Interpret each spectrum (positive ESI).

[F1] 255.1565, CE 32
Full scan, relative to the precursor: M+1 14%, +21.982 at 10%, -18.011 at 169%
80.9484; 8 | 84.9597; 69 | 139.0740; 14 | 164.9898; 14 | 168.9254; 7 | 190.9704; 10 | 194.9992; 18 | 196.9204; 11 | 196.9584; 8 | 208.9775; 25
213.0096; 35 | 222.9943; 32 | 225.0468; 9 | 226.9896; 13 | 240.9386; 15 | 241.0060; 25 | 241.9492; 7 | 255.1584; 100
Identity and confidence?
No confident match or formula. Retention time: 766 s.

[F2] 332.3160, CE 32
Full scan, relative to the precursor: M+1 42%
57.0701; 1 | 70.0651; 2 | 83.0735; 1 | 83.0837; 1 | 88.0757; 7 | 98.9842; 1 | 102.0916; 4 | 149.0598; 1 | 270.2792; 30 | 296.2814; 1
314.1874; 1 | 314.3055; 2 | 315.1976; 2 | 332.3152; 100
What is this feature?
Likely formula C19H41NO3 ([M+H]+, ion C19H42NO3+). (p = 0.89). Retention time: 764 s.
Candidates for C19H41NO3 [M+H]+, with the chance of each: CCCCCCCCCCCCCN(CCO)CCOCCO (in silico), p=20%; none of these, p=80%

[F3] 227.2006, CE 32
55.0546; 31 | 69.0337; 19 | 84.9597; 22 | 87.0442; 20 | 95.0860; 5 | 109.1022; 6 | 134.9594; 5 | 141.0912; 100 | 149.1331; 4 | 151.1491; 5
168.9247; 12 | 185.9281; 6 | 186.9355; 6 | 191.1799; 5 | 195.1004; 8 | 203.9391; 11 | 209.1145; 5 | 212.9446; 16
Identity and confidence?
Likely formula C14H26O2 ([M+H]+, ion C14H27O2+). (p = 0.96). Retention time: 765 s.

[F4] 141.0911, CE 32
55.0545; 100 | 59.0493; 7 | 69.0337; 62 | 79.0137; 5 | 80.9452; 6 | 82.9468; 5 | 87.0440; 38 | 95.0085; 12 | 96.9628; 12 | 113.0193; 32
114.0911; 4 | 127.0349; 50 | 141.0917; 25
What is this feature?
Ion formula C8H13O2+; adduct and structure open. (p = 1.00). Retention time: 764 s.

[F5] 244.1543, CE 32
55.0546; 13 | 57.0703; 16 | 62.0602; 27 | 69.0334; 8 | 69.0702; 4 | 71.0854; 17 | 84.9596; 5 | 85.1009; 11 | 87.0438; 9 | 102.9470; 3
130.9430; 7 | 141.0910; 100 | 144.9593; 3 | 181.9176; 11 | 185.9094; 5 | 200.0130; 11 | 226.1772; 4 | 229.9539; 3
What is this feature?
Ion formula C12H22NO4+; adduct and structure open. (p = 0.95). Retention time: 764 s.

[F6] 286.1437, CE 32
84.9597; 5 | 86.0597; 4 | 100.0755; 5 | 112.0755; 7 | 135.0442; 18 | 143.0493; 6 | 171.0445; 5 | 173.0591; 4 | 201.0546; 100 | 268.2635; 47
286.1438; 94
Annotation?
Ion formula C17H20NO3+; adduct and structure open. Class: Benzodioxoles. (p = 1.00). Retention time: 767 s.

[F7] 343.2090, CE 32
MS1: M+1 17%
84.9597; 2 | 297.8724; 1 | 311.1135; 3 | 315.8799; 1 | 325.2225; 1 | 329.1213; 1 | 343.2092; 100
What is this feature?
Unassigned. Retention time: 762 s.

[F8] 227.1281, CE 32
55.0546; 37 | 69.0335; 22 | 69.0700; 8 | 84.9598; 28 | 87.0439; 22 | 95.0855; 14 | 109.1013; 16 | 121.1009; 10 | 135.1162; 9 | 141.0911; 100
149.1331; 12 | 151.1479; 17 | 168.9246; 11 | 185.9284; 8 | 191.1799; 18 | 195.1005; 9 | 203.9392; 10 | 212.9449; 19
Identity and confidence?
Likely formula C12H18O4 ([M+H]+, ion C12H19O4+). (p = 0.92). Retention time: 764 s.
Candidates for C12H18O4 [M+H]+, with the chance of each: 1,3-Butyleneglycol dimethacrylate, C=C(C)C(=O)OCCC(C)OC(=O)C(=C)C, p=34%; Butane-1,4-diyl bis(2-methylprop-2-enoate), C=C(C)C(=O)OCCCCOC(=O)C(=C)C, p=27%; 4-but-3-enoyloxybutyl but-3-enoate, C=CCC(=O)OCCCCOC(=O)CC=C, p=6%; [3-[(E)-but-2-enoyl]oxy-2-methylpropyl] (E)-but-2-enoate, CC=CC(=O)OCC(C)COC(=O)C=CC, p=5%; none of these, p=28%

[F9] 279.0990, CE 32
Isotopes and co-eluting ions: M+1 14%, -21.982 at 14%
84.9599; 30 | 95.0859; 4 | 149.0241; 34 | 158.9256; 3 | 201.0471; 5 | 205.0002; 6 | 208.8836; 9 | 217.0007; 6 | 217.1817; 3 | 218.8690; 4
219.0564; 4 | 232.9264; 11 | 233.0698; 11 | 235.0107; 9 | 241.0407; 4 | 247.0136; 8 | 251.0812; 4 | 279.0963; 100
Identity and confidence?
Unknown. Retention time: 765 s.

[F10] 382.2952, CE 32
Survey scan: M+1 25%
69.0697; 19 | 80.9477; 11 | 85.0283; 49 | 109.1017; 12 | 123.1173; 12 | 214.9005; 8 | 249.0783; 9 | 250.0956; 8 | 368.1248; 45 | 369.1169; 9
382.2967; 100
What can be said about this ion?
Ion formula C22H40NO4+; adduct and structure open. (p = 0.94). Retention time: 766 s.

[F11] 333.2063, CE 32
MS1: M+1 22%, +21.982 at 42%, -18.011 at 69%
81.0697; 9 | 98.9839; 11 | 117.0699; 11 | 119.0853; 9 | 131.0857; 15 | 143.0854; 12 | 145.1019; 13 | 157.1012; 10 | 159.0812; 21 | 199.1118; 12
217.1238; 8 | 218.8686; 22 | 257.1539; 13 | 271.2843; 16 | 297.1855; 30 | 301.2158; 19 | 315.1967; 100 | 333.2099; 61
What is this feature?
No annotation. Retention time: 767 s.

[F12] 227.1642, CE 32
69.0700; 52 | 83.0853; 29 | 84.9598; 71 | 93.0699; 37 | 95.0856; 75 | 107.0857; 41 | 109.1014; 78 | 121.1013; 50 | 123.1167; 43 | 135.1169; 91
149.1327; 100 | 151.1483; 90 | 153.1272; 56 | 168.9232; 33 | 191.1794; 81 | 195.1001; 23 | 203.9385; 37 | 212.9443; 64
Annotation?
Likely formula C13H22O3 ([M+H]+, ion C13H23O3+). (p = 0.90). Retention time: 762 s.

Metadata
Organism or sample type: Homo sapiens
MS platform: Thermo Q Exactive HF-X Orbitrap
Study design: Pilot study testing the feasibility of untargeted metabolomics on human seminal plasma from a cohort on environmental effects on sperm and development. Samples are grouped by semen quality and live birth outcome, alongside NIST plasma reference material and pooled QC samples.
Sample: birth outcome: Not-live birth; material: seminal plasma; clinical group: normal semen quality; chromatography: Reversed phase; Acquity UPLC HSS T3 C18 (100 x 2.1mm, 1.8um)
Study: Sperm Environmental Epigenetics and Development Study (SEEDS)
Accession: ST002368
